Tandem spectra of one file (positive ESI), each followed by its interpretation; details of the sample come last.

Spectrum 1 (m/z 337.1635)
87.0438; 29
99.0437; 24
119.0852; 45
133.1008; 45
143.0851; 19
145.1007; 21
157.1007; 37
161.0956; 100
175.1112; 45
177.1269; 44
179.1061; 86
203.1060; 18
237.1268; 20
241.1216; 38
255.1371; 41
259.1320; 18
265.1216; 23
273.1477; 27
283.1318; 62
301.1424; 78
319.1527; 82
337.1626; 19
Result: C18H25O6+; most likely C18H24O6 as [M+H]+. No structure assigned. (p = 0.74). RT = 3.9 min.
Annotated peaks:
  87.0438 C4H7O2+
  99.0437 C5H7O2+
  119.0852 C9H11+
  133.1008 C10H13+
  143.0851 C11H11+
  145.1007 C11H13+
  157.1007 C12H13+
  161.0956 C11H13O+
  175.1112 C12H15O+
  177.1269 C12H17O+
  179.1061 C11H15O2+
  203.1060 C13H15O2+
  237.1268 C17H17O+
  241.1216 C16H17O2+ (C2H8O4 lost)
  255.1371 C17H19O2+ (CH6O4 lost)
  259.1320 C16H19O3+ (C2H6O3 lost)
  265.1216 C18H17O2+ (H8O4 lost)
  273.1477 C17H21O3+ (CH2O2 + H2O lost)
  283.1318 C18H19O3+ (3 H2O lost)
  301.1424 C18H21O4+ (2 H2O lost)
  319.1527 C18H23O5+ (H2O lost)
  337.1626 C18H25O6+ precursor
Candidates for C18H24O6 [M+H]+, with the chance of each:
  Dihydrotetrodecamycin, CC1OC(=O)C2=C1OC1C(O)C3(O)CCCCC3C(C)(C2=O)C1C (0.05)
  CC(CCC(=O)O)C1=CCC2(C)OC3=C(CC12)C(=O)C(O)CC3O (in silico) (0.03)
  other (0.92)

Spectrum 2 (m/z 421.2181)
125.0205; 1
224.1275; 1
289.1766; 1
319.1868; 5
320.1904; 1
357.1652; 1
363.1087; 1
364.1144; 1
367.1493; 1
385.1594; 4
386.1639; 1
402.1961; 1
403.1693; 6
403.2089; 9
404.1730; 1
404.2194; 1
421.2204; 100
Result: C21H34NaO7+; most likely C21H34O7 as [M+Na]+. No structure assigned. (p = 0.94). RT = 4.0 min.
Annotated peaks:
  125.0205 C4H6NaO3+
  289.1766 C16H26NaO3+
  319.1868 C17H28NaO4+
  403.2089 C21H32NaO6+ (H2O lost)
  421.2204 C21H34NaO7+ precursor

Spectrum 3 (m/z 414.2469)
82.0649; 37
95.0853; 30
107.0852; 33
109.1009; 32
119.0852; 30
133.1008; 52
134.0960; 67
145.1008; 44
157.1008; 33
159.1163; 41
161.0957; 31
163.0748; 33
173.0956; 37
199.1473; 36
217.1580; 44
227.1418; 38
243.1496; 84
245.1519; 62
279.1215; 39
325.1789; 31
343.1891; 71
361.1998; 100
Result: Composition C21H36NO7+; not identified further. (p = 0.98). RT = 3.9 min.
Annotated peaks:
  95.0853 C7H11+
  107.0852 C8H11+
  109.1009 C8H13+
  119.0852 C9H11+
  133.1008 C10H13+
  145.1008 C11H13+
  157.1008 C12H13+
  159.1163 C12H15+
  161.0957 C11H13O+
  163.0748 C10H11O2+
  173.0956 C12H13O+
  199.1473 C15H19+
  217.1580 C15H21O+
  227.1418 C16H19O+
  325.1789 C21H25O3+ (H11NO4 lost)
  343.1891 C21H27O4+ (H9NO3 lost)
  361.1998 C21H29O5+ (2 H2O + NH3 lost)

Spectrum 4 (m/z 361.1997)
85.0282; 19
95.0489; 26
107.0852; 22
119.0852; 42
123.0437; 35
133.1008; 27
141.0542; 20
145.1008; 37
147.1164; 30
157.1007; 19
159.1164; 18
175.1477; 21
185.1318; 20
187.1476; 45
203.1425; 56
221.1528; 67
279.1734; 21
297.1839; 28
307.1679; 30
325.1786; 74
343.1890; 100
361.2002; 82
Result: Composition C21H29O5+; not identified further. (p = 1.00). RT = 4.2 min.
Annotated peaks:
  85.0282 C4H5O2+
  95.0489 C6H7O+
  107.0852 C8H11+
  119.0852 C9H11+
  123.0437 C7H7O2+
  133.1008 C10H13+
  141.0542 C7H9O3+
  145.1008 C11H13+
  147.1164 C11H15+
  157.1007 C12H13+
  159.1164 C12H15+
  175.1477 C13H19+
  185.1318 C14H17+
  187.1476 C14H19+
  203.1425 C14H19O+
  221.1528 C14H21O2+
  279.1734 C20H23O+ (CH6O4 lost)
  297.1839 C20H25O2+ (CH2O2 + H2O lost)
  307.1679 C21H23O2+ (3 H2O lost)
  325.1786 C21H25O3+ (2 H2O lost)
  343.1890 C21H27O4+ (H2O lost)
  361.2002 C21H29O5+ precursor

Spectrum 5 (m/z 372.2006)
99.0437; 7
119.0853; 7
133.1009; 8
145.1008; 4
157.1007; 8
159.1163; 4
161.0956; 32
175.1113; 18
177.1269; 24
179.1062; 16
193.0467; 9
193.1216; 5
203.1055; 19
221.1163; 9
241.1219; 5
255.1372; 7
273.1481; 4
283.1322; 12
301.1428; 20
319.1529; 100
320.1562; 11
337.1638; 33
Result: C18H30NO7+; most likely C18H26O7 as [M+NH4]+. No structure assigned. (p = 0.97). RT = 3.8 min.
Annotated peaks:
  99.0437 C5H7O2+
  119.0853 C9H11+
  133.1009 C10H13+
  145.1008 C11H13+
  157.1007 C12H13+
  159.1163 C12H15+
  161.0956 C11H13O+
  175.1113 C12H15O+
  177.1269 C12H17O+
  179.1062 C11H15O2+
  193.1216 C12H17O2+
  203.1055 C13H15O2+
  221.1163 C13H17O3+
  241.1219 C16H17O2+
  255.1372 C17H19O2+
  273.1481 C17H21O3+ (CH9NO4 lost)
  283.1322 C18H19O3+ (H11NO4 lost)
  301.1428 C18H21O4+ (H9NO3 lost)
  319.1529 C18H23O5+ (2 H2O + NH3 lost)
  337.1638 C18H25O6+ (H2O + NH3 lost)

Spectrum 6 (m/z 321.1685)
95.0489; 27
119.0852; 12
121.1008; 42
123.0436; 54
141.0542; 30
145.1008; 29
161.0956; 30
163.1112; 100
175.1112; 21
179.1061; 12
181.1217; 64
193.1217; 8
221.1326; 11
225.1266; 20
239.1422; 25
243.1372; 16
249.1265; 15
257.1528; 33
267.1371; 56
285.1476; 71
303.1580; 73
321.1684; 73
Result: Composition C18H25O5+; not identified further. (p = 1.00). RT = 3.8 min.
Annotated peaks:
  95.0489 C6H7O+
  119.0852 C9H11+
  121.1008 C9H13+
  123.0436 C7H7O2+
  141.0542 C7H9O3+
  145.1008 C11H13+
  161.0956 C11H13O+
  163.1112 C11H15O+
  175.1112 C12H15O+
  179.1061 C11H15O2+
  181.1217 C11H17O2+
  193.1217 C12H17O2+
  221.1326 C17H17+
  225.1266 C16H17O+ (C2H8O4 lost)
  239.1422 C17H19O+ (CH6O4 lost)
  243.1372 C16H19O2+ (C2H6O3 lost)
  249.1265 C18H17O+ (H8O4 lost)
  257.1528 C17H21O2+ (CH2O2 + H2O lost)
  267.1371 C18H19O2+ (3 H2O lost)
  285.1476 C18H21O3+ (2 H2O lost)
  303.1580 C18H23O4+ (H2O lost)
  321.1684 C18H25O5+ precursor

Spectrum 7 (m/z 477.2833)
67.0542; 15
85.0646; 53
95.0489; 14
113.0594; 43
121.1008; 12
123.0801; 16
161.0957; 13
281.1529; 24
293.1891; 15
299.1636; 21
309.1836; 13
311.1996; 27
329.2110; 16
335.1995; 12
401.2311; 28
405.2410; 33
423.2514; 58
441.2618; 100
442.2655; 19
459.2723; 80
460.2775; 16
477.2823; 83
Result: Composition C27H41O7+; not identified further. (p = 0.95). RT = 3.9 min.
Annotated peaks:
  67.0542 C5H7+
  85.0646 C5H9O+
  95.0489 C6H7O+
  113.0594 C6H9O2+
  121.1008 C9H13+
  123.0801 C8H11O+
  161.0957 C11H13O+
  299.1636 C19H23O3+
  311.1996 C21H27O2+
  329.2110 C21H29O3+
  401.2311 C24H33O5+ (C3H8O2 lost)
  405.2410 C27H33O3+ (H8O4 lost)
  423.2514 C27H35O4+ (3 H2O lost)
  441.2618 C27H37O5+ (2 H2O lost)
  459.2723 C27H39O6+ (H2O lost)
  477.2823 C27H41O7+ precursor

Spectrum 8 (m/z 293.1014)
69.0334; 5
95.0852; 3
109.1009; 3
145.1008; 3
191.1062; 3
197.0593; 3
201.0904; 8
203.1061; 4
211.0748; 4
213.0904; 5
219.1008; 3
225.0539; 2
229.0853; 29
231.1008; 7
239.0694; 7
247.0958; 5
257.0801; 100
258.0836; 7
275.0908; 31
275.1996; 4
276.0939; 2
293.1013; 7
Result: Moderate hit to Altenuene, COc1cc(O)c2c(c1)C1=CC(O)C(O)CC1(C)OC2=O; C15H16O6 as [M+H]+. The formula is firmer than the structure. Compound class: Organoheterocyclic compounds / Benzopyrans. RT = 4.0 min.
Annotated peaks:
  69.0334 C4H5O+
  191.1062 C12H15O2+
  197.0593 C13H9O2+ (C2H8O4 lost)
  201.0904 C13H13O2+ (C2H4O4 lost)
  203.1061 C13H15O2+ (C2H2O4 lost)
  211.0748 C14H11O2+ (CH6O4 lost)
  213.0904 C14H13O2+ (CH4O4 lost)
  225.0539 C14H9O3+ (CH8O3 lost)
  229.0853 C14H13O3+ (CH2O2 + H2O lost)
  231.1008 C14H15O3+ (CH2O3 lost)
  239.0694 C15H11O3+ (3 H2O lost)
  257.0801 C15H13O4+ (2 H2O lost)
  275.0908 C15H15O5+ (H2O lost)
  293.1013 C15H17O6+ precursor

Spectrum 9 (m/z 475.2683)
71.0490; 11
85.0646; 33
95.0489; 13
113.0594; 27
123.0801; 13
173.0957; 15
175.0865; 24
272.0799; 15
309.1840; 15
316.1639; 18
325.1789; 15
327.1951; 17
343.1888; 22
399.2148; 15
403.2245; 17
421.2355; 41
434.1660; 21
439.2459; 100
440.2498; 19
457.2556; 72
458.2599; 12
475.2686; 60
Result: Composition C27H39O7+; not identified further. (p = 0.93). RT = 4.1 min.
Annotated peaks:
  71.0490 C4H7O+
  85.0646 C5H9O+
  95.0489 C6H7O+
  113.0594 C6H9O2+
  123.0801 C8H11O+
  173.0957 C12H13O+
  309.1840 C21H25O2+
  325.1789 C21H25O3+
  327.1951 C21H27O3+
  343.1888 C21H27O4+
  399.2148 C24H31O5+ (C3H8O2 lost)
  403.2245 C27H31O3+ (H8O4 lost)
  421.2355 C27H33O4+ (3 H2O lost)
  439.2459 C27H35O5+ (2 H2O lost)
  457.2556 C27H37O6+ (H2O lost)
  475.2686 C27H39O7+ precursor

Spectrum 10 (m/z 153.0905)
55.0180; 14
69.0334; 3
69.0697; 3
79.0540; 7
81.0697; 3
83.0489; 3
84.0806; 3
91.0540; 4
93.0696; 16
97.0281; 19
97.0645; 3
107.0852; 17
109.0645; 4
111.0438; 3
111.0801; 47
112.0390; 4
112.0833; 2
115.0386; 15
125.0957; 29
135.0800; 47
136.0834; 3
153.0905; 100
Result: Composition C9H13O2+; not identified further. (p = 1.00). RT = 3.9 min.
Annotated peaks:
  55.0180 C3H3O+ (C6H10O lost)
  69.0334 C4H5O+ (C5H8O lost)
  69.0697 C5H9+ (C4H4O2 lost)
  79.0540 C6H7+ (C3H6O2 lost)
  81.0697 C6H9+ (C3H4O2 lost)
  83.0489 C5H7O+ (C4H6O lost)
  91.0540 C7H7+ (C2H6O2 lost)
  93.0696 C7H9+ (C2H4O2 lost)
  97.0281 C5H5O2+ (C4H8 lost)
  97.0645 C6H9O+ (C3H4O lost)
  107.0852 C8H11+ (CH2O2 lost)
  109.0645 C7H9O+ (C2H4O lost)
  111.0438 C6H7O2+ (C3H6 lost)
  111.0801 C7H11O+ (C2H2O lost)
  125.0957 C8H13O+ (CO lost)
  135.0800 C9H11O+ (H2O lost)
  153.0905 C9H13O2+ precursor

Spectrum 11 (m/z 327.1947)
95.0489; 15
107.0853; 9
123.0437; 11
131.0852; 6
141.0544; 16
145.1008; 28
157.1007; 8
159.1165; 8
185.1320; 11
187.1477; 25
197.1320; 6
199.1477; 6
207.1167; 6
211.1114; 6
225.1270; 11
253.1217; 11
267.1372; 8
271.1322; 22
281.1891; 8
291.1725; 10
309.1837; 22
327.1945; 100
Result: Composition C21H27O3+; not identified further. (p = 1.00). RT = 3.8 min.
Annotated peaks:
  95.0489 C6H7O+
  107.0853 C8H11+
  123.0437 C7H7O2+
  131.0852 C10H11+
  141.0544 C7H9O3+
  145.1008 C11H13+
  157.1007 C12H13+
  159.1165 C12H15+
  185.1320 C14H17+
  187.1477 C14H19+
  197.1320 C15H17+
  199.1477 C15H19+
  207.1167 C16H15+
  211.1114 C15H15O+
  225.1270 C16H17O+
  253.1217 C17H17O2+ (C4H10O lost)
  267.1372 C18H19O2+ (C3H8O lost)
  271.1322 C17H19O3+ (C4H8 lost)
  281.1891 C20H25O+ (CH2O2 lost)
  291.1725 C21H23O+ (2 H2O lost)
  309.1837 C21H25O2+ (H2O lost)
  327.1945 C21H27O3+ precursor

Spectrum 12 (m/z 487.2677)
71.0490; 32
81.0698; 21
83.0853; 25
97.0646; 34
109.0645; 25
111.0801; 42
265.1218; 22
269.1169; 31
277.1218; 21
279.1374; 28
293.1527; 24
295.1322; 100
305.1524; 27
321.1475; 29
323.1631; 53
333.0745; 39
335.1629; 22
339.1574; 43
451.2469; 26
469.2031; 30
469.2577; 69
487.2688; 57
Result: Composition C28H39O7+; not identified further. (p = 0.96). RT = 3.8 min.
Annotated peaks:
  71.0490 C4H7O+
  81.0698 C6H9+
  83.0853 C6H11+
  97.0646 C6H9O+
  109.0645 C7H9O+
  111.0801 C7H11O+
  265.1218 C18H17O2+
  269.1169 C17H17O3+
  279.1374 C19H19O2+
  293.1527 C20H21O2+
  295.1322 C19H19O3+
  323.1631 C21H23O3+
  339.1574 C21H23O4+
  451.2469 C28H35O5+ (2 H2O lost)
  469.2577 C28H37O6+ (H2O lost)
  487.2688 C28H39O7+ precursor

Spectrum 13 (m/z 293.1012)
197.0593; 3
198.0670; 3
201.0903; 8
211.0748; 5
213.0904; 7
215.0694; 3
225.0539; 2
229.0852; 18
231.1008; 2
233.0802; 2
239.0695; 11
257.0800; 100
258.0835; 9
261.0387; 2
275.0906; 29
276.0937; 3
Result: C15H16O6, seen as [M+H]+. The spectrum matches Altenuene, COc1cc(O)c2c(c1)C1=CC(O)C(O)CC1(C)OC2=O (MSI level 2). Regioisomers cannot be ruled out by MS2. (Organoheterocyclic compounds / Benzopyrans). RT = 3.8 min.
Annotated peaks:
  197.0593 C13H9O2+ (C2H8O4 lost)
  201.0903 C13H13O2+ (C2H4O4 lost)
  211.0748 C14H11O2+ (CH6O4 lost)
  213.0904 C14H13O2+ (CH4O4 lost)
  215.0694 C13H11O3+ (C2H6O3 lost)
  225.0539 C14H9O3+ (CH8O3 lost)
  229.0852 C14H13O3+ (CH2O2 + H2O lost)
  231.1008 C14H15O3+ (CH2O3 lost)
  239.0695 C15H11O3+ (3 H2O lost)
  257.0800 C15H13O4+ (2 H2O lost)
  275.0906 C15H15O5+ (H2O lost)

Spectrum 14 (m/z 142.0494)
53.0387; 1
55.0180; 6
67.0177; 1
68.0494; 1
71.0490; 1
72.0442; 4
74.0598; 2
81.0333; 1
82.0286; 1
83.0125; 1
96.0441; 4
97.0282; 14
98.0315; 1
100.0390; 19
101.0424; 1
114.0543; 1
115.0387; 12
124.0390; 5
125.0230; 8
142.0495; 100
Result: C6H8NO3+; most likely C6H7NO3 as [M+H]+. No structure assigned. (p = 0.86). RT = 3.9 min.
Annotated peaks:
  53.0387 C4H5+ (C2H3NO3 lost)
  55.0180 C3H3O+ (C3H5NO2 lost)
  67.0177 C4H3O+ (C2H5NO2 lost)
  71.0490 C4H7O+ (C2HNO2 lost)
  72.0442 C3H6NO+ (C3H2O2 lost)
  81.0333 C5H5O+ (CH3NO2 lost)
  83.0125 C4H3O2+ (C2H5NO lost)
  96.0441 C5H6NO+ (CH2O2 lost)
  97.0282 C5H5O2+ (CH3NO lost)
  100.0390 C4H6NO2+ (C2H2O lost)
  114.0543 C5H8NO2+ (CO lost)
  115.0387 C5H7O3+ (HCN lost)
  124.0390 C6H6NO2+ (H2O lost)
  125.0230 C6H5O3+ (NH3 lost)
  142.0495 C6H8NO3+ precursor
Candidates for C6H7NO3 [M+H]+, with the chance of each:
  azepane-2,4,5-trione, O=C1CC(=O)C(=O)CCN1 (0.06)
  4-acetyl-3-hydroxy-1,2-dihydropyrrol-5-one, CC(=O)C1=C(O)CNC1=O (0.04)
  4-hydroxy-6-oxo-2,3-dihydro-1H-pyridine-5-carbaldehyde, O=CC1=C(O)CCNC1=O (0.03)
  3-acetyl-4-hydroxy-1,2-dihydropyrrol-5-one, CC(=O)C1=C(O)C(=O)NC1 (0.03)
  other (0.84)

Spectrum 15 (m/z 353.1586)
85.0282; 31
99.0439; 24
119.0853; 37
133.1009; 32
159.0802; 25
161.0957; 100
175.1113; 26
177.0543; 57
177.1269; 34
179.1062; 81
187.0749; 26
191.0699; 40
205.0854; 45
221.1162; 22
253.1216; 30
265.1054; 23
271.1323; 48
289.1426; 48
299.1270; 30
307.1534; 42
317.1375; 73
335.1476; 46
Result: C18H25O7+; most likely C18H24O7 as [M+H]+. No structure assigned. (p = 0.77). RT = 3.8 min.
Annotated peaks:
  85.0282 C4H5O2+
  99.0439 C5H7O2+
  119.0853 C9H11+
  133.1009 C10H13+
  159.0802 C11H11O+
  161.0957 C11H13O+
  175.1113 C12H15O+
  177.0543 C10H9O3+
  177.1269 C12H17O+
  179.1062 C11H15O2+
  187.0749 C12H11O2+
  191.0699 C11H11O3+
  205.0854 C12H13O3+
  221.1162 C13H17O3+
  253.1216 C17H17O2+
  265.1054 C14H17O5+ (C4H8O2 lost)
  271.1323 C17H19O3+ (CH6O4 lost)
  289.1426 C17H21O4+ (CH2O2 + H2O lost)
  299.1270 C18H19O4+ (3 H2O lost)
  307.1534 C17H23O5+ (CH2O2 lost)
  317.1375 C18H21O5+ (2 H2O lost)
  335.1476 C18H23O6+ (H2O lost)

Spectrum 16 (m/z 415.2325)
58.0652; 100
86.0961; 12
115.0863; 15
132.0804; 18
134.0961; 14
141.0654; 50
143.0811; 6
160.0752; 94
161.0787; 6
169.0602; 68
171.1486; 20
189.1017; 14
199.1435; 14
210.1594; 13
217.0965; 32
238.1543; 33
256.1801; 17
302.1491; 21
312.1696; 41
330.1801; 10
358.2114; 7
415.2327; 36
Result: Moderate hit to Tentoxin, CC(C)CC1NC(=O)C(C)N(C)C(=O)CNC(=O)C(=Cc2ccccc2)N(C)C1=O; C22H30N4O4 as [M+H]+. The formula is firmer than the structure. Class: Carboxylic acids and derivatives. RT = 4.1 min.
Annotated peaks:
  58.0652 C3H8N+
  86.0961 C5H12N+
  115.0863 C5H11N2O+
  132.0804 C9H10N+
  143.0811 C6H11N2O2+
  160.0752 C10H10NO+
  171.1486 C9H19N2O+
  189.1017 C11H13N2O+
  199.1435 C10H19N2O2+
  210.1594 C11H20N3O+
  217.0965 C12H13N2O2+
  238.1543 C12H20N3O2+
  256.1801 C16H22N3+
  302.1491 C16H20N3O3+
  312.1696 C18H22N3O2+
  330.1801 C18H24N3O3+ (C4H7NO lost)
  358.2114 C20H28N3O3+ (C2H3NO lost)
  415.2327 C22H31N4O4+ precursor

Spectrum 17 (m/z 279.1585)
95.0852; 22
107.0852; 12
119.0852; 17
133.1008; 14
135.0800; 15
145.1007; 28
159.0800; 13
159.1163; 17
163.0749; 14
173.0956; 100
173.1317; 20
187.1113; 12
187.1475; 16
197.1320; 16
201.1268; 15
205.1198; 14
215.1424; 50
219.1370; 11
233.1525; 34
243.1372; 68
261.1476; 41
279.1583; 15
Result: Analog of Damsin (C=C1C(=O)OC2C1CCC(C)C1CCC(=O)C12C); mass difference +30.0106, +CH2O. So [M+H]+ of C16H22O4. The link is tentative. RT = 3.9 min.
Annotated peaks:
  95.0852 C7H11+
  107.0852 C8H11+
  119.0852 C9H11+
  133.1008 C10H13+
  135.0800 C9H11O+
  145.1007 C11H13+
  159.0800 C11H11O+
  159.1163 C12H15+
  163.0749 C10H11O2+
  173.0956 C12H13O+
  187.1113 C13H15O+ (C3H8O3 lost)
  187.1475 C14H19+ (C2H4O4 lost)
  201.1268 C14H17O+ (C2H6O3 lost)
  215.1424 C15H19O+ (CH2O2 + H2O lost)
  219.1370 C14H19O2+ (C2H4O2 lost)
  233.1525 C15H21O2+ (CH2O2 lost)
  243.1372 C16H19O2+ (2 H2O lost)
  261.1476 C16H21O3+ (H2O lost)
  279.1583 C16H23O4+ precursor

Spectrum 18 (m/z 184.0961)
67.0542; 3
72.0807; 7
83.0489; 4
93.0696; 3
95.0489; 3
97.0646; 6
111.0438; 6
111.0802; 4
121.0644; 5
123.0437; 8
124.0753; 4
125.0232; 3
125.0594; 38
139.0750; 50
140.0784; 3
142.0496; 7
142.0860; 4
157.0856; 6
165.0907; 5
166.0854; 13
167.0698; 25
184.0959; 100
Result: C9H14NO3+; most likely C9H13NO3 as [M+H]+. No structure assigned. (p = 0.91). RT = 3.9 min.
Annotated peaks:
  67.0542 C5H7+
  72.0807 C4H10N+
  83.0489 C5H7O+
  93.0696 C7H9+ (C2H5NO3 lost)
  95.0489 C6H7O+ (C3H7NO2 lost)
  97.0646 C6H9O+ (C3H5NO2 lost)
  111.0438 C6H7O2+ (C3H7NO lost)
  111.0802 C7H11O+ (C2H3NO2 lost)
  121.0644 C8H9O+ (CH5NO2 lost)
  123.0437 C7H7O2+ (C2H7NO lost)
  124.0753 C7H10NO+ (C2H4O2 lost)
  125.0232 C6H5O3+ (C3H9N lost)
  125.0594 C7H9O2+ (C2H5NO lost)
  139.0750 C8H11O2+ (CH3NO lost)
  142.0496 C6H8NO3+ (C3H6 lost)
  142.0860 C7H12NO2+ (C2H2O lost)
  157.0856 C8H13O3+ (HCN lost)
  166.0854 C9H12NO2+ (H2O lost)
  167.0698 C9H11O3+ (NH3 lost)
  184.0959 C9H14NO3+ precursor
Candidates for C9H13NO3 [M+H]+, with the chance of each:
  3-Aipta, CC(=O)C1=C(O)C(C(C)C)NC1=O (0.15)
  other (0.85)

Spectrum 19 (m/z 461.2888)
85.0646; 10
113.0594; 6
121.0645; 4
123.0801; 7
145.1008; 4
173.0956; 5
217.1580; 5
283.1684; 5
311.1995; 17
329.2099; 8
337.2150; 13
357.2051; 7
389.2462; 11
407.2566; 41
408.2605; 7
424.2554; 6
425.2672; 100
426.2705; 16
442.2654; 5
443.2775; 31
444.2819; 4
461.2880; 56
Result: Composition C27H41O6+; not identified further. Likely class: Steroids and steroid derivatives. (p = 0.98). RT = 4.1 min.
Annotated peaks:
  85.0646 C5H9O+
  113.0594 C6H9O2+
  121.0645 C8H9O+
  123.0801 C8H11O+
  145.1008 C11H13+
  173.0956 C12H13O+
  217.1580 C15H21O+
  283.1684 C19H23O2+
  311.1995 C21H27O2+
  329.2099 C21H29O3+
  357.2051 C22H29O4+
  389.2462 C27H33O2+ (H8O4 lost)
  407.2566 C27H35O3+ (3 H2O lost)
  425.2672 C27H37O4+ (2 H2O lost)
  443.2775 C27H39O5+ (H2O lost)
  461.2880 C27H41O6+ precursor

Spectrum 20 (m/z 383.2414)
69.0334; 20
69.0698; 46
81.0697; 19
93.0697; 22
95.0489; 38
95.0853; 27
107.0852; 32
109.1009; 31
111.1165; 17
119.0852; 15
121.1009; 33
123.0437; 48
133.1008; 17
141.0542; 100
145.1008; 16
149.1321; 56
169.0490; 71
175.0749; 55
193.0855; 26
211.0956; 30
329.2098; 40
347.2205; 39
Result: Composition C21H35O6+; not identified further. (p = 0.99). RT = 4.2 min.
Annotated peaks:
  69.0334 C4H5O+
  69.0698 C5H9+
  81.0697 C6H9+
  93.0697 C7H9+
  95.0489 C6H7O+
  95.0853 C7H11+
  107.0852 C8H11+
  109.1009 C8H13+
  111.1165 C8H15+
  119.0852 C9H11+
  121.1009 C9H13+
  123.0437 C7H7O2+
  133.1008 C10H13+
  141.0542 C7H9O3+
  145.1008 C11H13+
  149.1321 C11H17+
  169.0490 C8H9O4+
  175.0749 C11H11O2+
  193.0855 C11H13O3+
  211.0956 C11H15O4+
  329.2098 C21H29O3+ (3 H2O lost)
  347.2205 C21H31O4+ (2 H2O lost)

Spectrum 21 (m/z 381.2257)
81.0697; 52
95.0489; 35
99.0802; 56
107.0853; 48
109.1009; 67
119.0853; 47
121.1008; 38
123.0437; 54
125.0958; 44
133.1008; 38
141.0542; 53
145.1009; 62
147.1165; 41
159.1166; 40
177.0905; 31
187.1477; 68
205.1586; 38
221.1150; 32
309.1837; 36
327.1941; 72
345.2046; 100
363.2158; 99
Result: Composition C21H33O6+; not identified further. (p = 1.00). RT = 3.9 min.
Annotated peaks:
  81.0697 C6H9+
  95.0489 C6H7O+
  99.0802 C6H11O+
  107.0853 C8H11+
  109.1009 C8H13+
  119.0853 C9H11+
  121.1008 C9H13+
  123.0437 C7H7O2+
  125.0958 C8H13O+
  133.1008 C10H13+
  141.0542 C7H9O3+
  145.1009 C11H13+
  147.1165 C11H15+
  159.1166 C12H15+
  177.0905 C11H13O2+
  187.1477 C14H19+
  205.1586 C14H21O+
  309.1837 C21H25O2+ (H8O4 lost)
  327.1941 C21H27O3+ (3 H2O lost)
  345.2046 C21H29O4+ (2 H2O lost)
  363.2158 C21H31O5+ (H2O lost)

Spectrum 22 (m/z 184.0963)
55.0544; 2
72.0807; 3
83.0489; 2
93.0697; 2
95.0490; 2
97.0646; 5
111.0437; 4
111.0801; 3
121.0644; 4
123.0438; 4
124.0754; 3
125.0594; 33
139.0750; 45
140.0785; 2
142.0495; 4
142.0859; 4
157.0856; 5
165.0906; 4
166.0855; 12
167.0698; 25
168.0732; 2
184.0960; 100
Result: C9H14NO3+; most likely C9H13NO3 as [M+H]+. No structure assigned. (p = 0.92). RT = 4.1 min.
Annotated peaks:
  72.0807 C4H10N+
  83.0489 C5H7O+
  93.0697 C7H9+ (C2H5NO3 lost)
  95.0490 C6H7O+ (C3H7NO2 lost)
  97.0646 C6H9O+ (C3H5NO2 lost)
  111.0437 C6H7O2+ (C3H7NO lost)
  111.0801 C7H11O+ (C2H3NO2 lost)
  121.0644 C8H9O+ (CH5NO2 lost)
  123.0438 C7H7O2+ (C2H7NO lost)
  124.0754 C7H10NO+ (C2H4O2 lost)
  125.0594 C7H9O2+ (C2H5NO lost)
  139.0750 C8H11O2+ (CH3NO lost)
  142.0495 C6H8NO3+ (C3H6 lost)
  142.0859 C7H12NO2+ (C2H2O lost)
  157.0856 C8H13O3+ (HCN lost)
  166.0855 C9H12NO2+ (H2O lost)
  167.0698 C9H11O3+ (NH3 lost)
  184.0960 C9H14NO3+ precursor
Candidates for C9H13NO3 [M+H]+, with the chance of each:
  3-Aipta, CC(=O)C1=C(O)C(C(C)C)NC1=O (0.15)
  other (0.85)

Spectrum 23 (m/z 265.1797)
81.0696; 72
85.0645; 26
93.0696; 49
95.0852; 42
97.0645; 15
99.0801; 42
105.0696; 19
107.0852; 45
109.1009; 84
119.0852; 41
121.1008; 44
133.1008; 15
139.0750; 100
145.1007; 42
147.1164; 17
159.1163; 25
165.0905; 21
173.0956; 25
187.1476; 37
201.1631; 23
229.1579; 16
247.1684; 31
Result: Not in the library, but it fragments like 7-methylidene-10-oxo-4-propan-2-ylundec-5-enoic acid (C=C(C=CC(CCC(=O)O)C(C)C)CCC(C)=O) offset by +12.0000 = +C. Formula C16H24O3, [M+H]+. The link is tentative. RT = 3.9 min.
Annotated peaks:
  81.0696 C6H9+
  85.0645 C5H9O+
  93.0696 C7H9+
  95.0852 C7H11+
  97.0645 C6H9O+
  105.0696 C8H9+
  107.0852 C8H11+
  109.1009 C8H13+
  119.0852 C9H11+
  121.1008 C9H13+
  133.1008 C10H13+
  139.0750 C8H11O2+
  145.1007 C11H13+
  147.1164 C11H15+
  159.1163 C12H15+
  165.0905 C10H13O2+
  187.1476 C14H19+ (C2H6O3 lost)
  201.1631 C15H21+ (CH2O2 + H2O lost)
  229.1579 C16H21O+ (2 H2O lost)
  247.1684 C16H23O2+ (H2O lost)

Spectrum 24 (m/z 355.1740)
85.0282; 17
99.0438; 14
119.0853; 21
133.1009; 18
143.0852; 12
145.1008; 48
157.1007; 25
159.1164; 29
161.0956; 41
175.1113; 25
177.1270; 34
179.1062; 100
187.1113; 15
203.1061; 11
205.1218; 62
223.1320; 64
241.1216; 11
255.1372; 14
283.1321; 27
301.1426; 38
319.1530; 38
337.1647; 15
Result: C18H27O7+; most likely C18H26O7 as [M+H]+. No structure assigned. (p = 0.86). RT = 3.9 min.
Annotated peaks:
  85.0282 C4H5O2+
  99.0438 C5H7O2+
  119.0853 C9H11+
  133.1009 C10H13+
  143.0852 C11H11+
  145.1008 C11H13+
  157.1007 C12H13+
  159.1164 C12H15+
  161.0956 C11H13O+
  175.1113 C12H15O+
  177.1270 C12H17O+
  179.1062 C11H15O2+
  187.1113 C13H15O+
  203.1061 C13H15O2+
  205.1218 C13H17O2+
  223.1320 C13H19O3+
  241.1216 C16H17O2+
  255.1372 C17H19O2+
  283.1321 C18H19O3+ (H8O4 lost)
  301.1426 C18H21O4+ (3 H2O lost)
  319.1530 C18H23O5+ (2 H2O lost)
  337.1647 C18H25O6+ (H2O lost)

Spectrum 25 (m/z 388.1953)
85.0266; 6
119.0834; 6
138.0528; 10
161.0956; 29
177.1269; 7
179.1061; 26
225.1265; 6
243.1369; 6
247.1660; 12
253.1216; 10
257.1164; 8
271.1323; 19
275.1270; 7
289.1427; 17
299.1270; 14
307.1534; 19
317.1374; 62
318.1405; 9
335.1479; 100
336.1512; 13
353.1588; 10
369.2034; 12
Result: C18H30NO8+; most likely C18H26O8 as [M+NH4]+. No structure assigned. (p = 0.99). RT = 3.8 min.
Annotated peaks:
  161.0956 C11H13O+
  177.1269 C12H17O+
  179.1061 C11H15O2+
  225.1265 C16H17O+
  243.1369 C16H19O2+
  253.1216 C17H17O2+
  257.1164 C16H17O3+
  271.1323 C17H19O3+
  275.1270 C16H19O4+
  289.1427 C17H21O4+ (CH9NO4 lost)
  299.1270 C18H19O4+ (H11NO4 lost)
  307.1534 C17H23O5+ (CH7NO3 lost)
  317.1374 C18H21O5+ (H9NO3 lost)
  335.1479 C18H23O6+ (2 H2O + NH3 lost)
  353.1588 C18H25O7+ (H2O + NH3 lost)

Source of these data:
Sample origin: Alternaria
MS platform: Q Exactive
Material: fungal culture extract
Method: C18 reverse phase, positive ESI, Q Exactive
Extract: ethyl acetate
Time: 3 weeks
Study: Chemical and Genetic Fungal Diversity
MassIVE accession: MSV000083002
